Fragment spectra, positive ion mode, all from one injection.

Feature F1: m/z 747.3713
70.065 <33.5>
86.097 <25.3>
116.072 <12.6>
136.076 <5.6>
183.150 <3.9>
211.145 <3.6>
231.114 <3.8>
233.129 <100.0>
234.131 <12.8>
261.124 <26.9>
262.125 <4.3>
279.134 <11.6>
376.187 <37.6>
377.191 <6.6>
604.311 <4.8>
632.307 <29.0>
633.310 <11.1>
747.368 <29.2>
Ion C39H51N6O9+, likely [M+H]+ of C39H50N6O9; structure open. Estimated probability 0.99. It comes off at 6.8 min.
Possible structures for C39H50N6O9 [M+H]+ (probability): CC(C)CC(NC(=O)C(Cc1ccccc1)NC(=O)C1CCC(=O)N1)C(=O)N1CCCC1C(=O)NC(Cc1ccc(O)cc1)C(=O)N1CCCC1C(=O)O (in silico) 0.16; something else 0.84
Assigned peaks: 747.368 C39H51N6O9+ (precursor); 632.307 C38H40N4O5+•; 279.134 C14H19N2O4+; 261.124 C14H17N2O3+; 233.129 C13H17N2O2+; 136.076 C8H10NO+; 116.072 C5H10NO2+; 86.097 C5H12N+; 70.065 C4H8N+

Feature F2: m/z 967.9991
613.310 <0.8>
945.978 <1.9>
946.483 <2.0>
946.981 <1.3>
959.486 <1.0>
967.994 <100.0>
Not annotated. It comes off at 6.8 min.

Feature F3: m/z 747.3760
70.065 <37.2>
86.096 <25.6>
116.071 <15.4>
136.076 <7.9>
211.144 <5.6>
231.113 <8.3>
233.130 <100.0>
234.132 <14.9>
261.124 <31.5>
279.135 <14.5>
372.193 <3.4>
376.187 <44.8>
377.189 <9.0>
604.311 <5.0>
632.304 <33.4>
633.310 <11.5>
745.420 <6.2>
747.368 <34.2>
Ion C39H51N6O9+, likely [M+H]+ of C39H50N6O9; structure open. Estimated probability 0.99. It comes off at 7.1 min.
Possible structures for C39H50N6O9 [M+H]+ (probability): CC(C)CC(NC(=O)C(Cc1ccccc1)NC(=O)C1CCC(=O)N1)C(=O)N1CCCC1C(=O)NC(Cc1ccc(O)cc1)C(=O)N1CCCC1C(=O)O (in silico) 0.16; something else 0.84
Assigned peaks: 747.368 C39H51N6O9+ (precursor); 261.124 C14H17N2O3+; 233.130 C13H17N2O2+; 231.113 C13H15N2O2+; 211.144 C11H19N2O2+; 136.076 C8H10NO+; 116.071 C5H10NO2+; 86.096 C5H12N+; 70.065 C4H8N+

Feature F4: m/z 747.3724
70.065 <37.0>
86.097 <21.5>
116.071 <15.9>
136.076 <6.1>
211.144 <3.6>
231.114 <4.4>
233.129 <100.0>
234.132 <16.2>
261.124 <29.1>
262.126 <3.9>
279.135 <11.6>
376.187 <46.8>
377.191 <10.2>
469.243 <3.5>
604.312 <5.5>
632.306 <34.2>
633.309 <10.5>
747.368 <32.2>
Ion C39H51N6O9+, likely [M+H]+ of C39H50N6O9; structure open. Estimated probability 0.95. It comes off at 6.9 min.
Possible structures for C39H50N6O9 [M+H]+ (probability): CC(C)CC(NC(=O)C(Cc1ccccc1)NC(=O)C1CCC(=O)N1)C(=O)N1CCCC1C(=O)NC(Cc1ccc(O)cc1)C(=O)N1CCCC1C(=O)O (in silico) 0.18; something else 0.82
Assigned peaks: 747.368 C39H51N6O9+ (precursor); 632.306 C38H40N4O5+•; 233.129 C13H17N2O2+; 231.114 C13H15N2O2+; 136.076 C8H10NO+; 116.071 C5H10NO2+; 86.097 C5H12N+; 70.065 C4H8N+

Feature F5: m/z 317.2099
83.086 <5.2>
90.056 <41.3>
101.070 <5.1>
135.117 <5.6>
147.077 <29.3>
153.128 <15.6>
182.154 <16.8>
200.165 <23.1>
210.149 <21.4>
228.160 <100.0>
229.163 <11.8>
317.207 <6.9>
Ion C15H29N2O5+, likely [M+H]+ of C15H28N2O5; structure open. Estimated probability 0.99. It comes off at 7.0 min.
Possible structures for C15H28N2O5 [M+H]+ (probability): CCCCCCCC(O)CC(=O)NCC(=O)NC(C)C(=O)O (in silico) 0.21; something else 0.79
Assigned peaks: 317.207 C15H29N2O5+ (precursor); 228.160 C12H22NO3+ (C3H7NO2 lost); 210.149 C12H20NO2+; 200.165 C11H22NO2+; 182.154 C11H20NO+; 153.128 C10H17O+; 147.077 C5H11N2O3+; 135.117 C10H15+; 90.056 C3H8NO2+; 83.086 C6H11+

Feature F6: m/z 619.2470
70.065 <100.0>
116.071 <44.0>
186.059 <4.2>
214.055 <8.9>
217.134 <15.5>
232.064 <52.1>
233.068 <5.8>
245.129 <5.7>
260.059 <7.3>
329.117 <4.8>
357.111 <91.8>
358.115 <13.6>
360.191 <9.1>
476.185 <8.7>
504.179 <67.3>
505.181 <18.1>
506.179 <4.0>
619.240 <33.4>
Ion C29H39N4O9S+, likely [M+H]+ of C29H38N4O9S; structure open. Likely class: Carboxylic acids and derivatives. Estimated probability 0.98. It comes off at 6.9 min.
Assigned peaks: 619.240 C29H39N4O9S+ (precursor); 504.179 C27H26N3O7+; 260.059 C10H14NO5S+; 245.129 C14H17N2O2+; 232.064 C9H14NO4S+; 217.134 C13H17N2O+; 214.055 C9H12NO3S+; 186.059 C8H12NO2S+; 116.071 C5H10NO2+; 70.065 C4H8N+

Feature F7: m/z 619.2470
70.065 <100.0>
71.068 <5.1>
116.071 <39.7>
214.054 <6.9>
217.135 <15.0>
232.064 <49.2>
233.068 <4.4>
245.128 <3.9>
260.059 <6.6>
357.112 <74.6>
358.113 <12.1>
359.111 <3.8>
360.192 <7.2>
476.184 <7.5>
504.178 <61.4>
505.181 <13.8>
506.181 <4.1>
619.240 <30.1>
Ion C29H39N4O9S+, likely [M+H]+ of C29H38N4O9S; structure open. Likely class: Carboxylic acids and derivatives. Estimated probability 0.98. It comes off at 7.0 min.
Assigned peaks: 619.240 C29H39N4O9S+ (precursor); 504.178 C27H26N3O7+; 476.184 C26H26N3O6+; 360.192 C19H26N3O4+; 260.059 C10H14NO5S+; 232.064 C9H14NO4S+; 217.135 C13H17N2O+; 214.054 C9H12NO3S+; 116.071 C5H10NO2+; 70.065 C4H8N+

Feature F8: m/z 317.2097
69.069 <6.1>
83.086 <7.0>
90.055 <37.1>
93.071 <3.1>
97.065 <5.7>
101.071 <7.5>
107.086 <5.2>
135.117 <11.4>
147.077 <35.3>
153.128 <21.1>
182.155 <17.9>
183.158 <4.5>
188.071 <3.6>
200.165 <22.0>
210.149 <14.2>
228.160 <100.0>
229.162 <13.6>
Ion C15H29N2O5+, likely [M+H]+ of C15H28N2O5; structure open. Likely class: Carboxylic acids and derivatives. Estimated probability 1.00. It comes off at 7.0 min.
Possible structures for C15H28N2O5 [M+H]+ (probability): CCCCCCCC(O)CC(=O)NCC(=O)NC(C)C(=O)O (in silico) 0.21; something else 0.79
Assigned peaks: 228.160 C12H22NO3+ (C3H7NO2 lost); 210.149 C12H20NO2+; 200.165 C11H22NO2+; 182.155 C11H20NO+; 153.128 C10H17O+; 147.077 C5H11N2O3+; 135.117 C10H15+; 107.086 C8H11+; 101.071 C4H9N2O+; 97.065 C6H9O+; 90.055 C3H8NO2+; 83.086 C6H11+; 69.069 C5H9+

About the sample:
Species: Burkholderia thailandensis
MS platform: impact II
Preparation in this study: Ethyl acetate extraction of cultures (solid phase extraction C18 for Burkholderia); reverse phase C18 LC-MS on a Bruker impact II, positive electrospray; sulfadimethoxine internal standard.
Material: bacterial culture extract
Keywords: microbeMAAST, Burkholderia, Virbrio
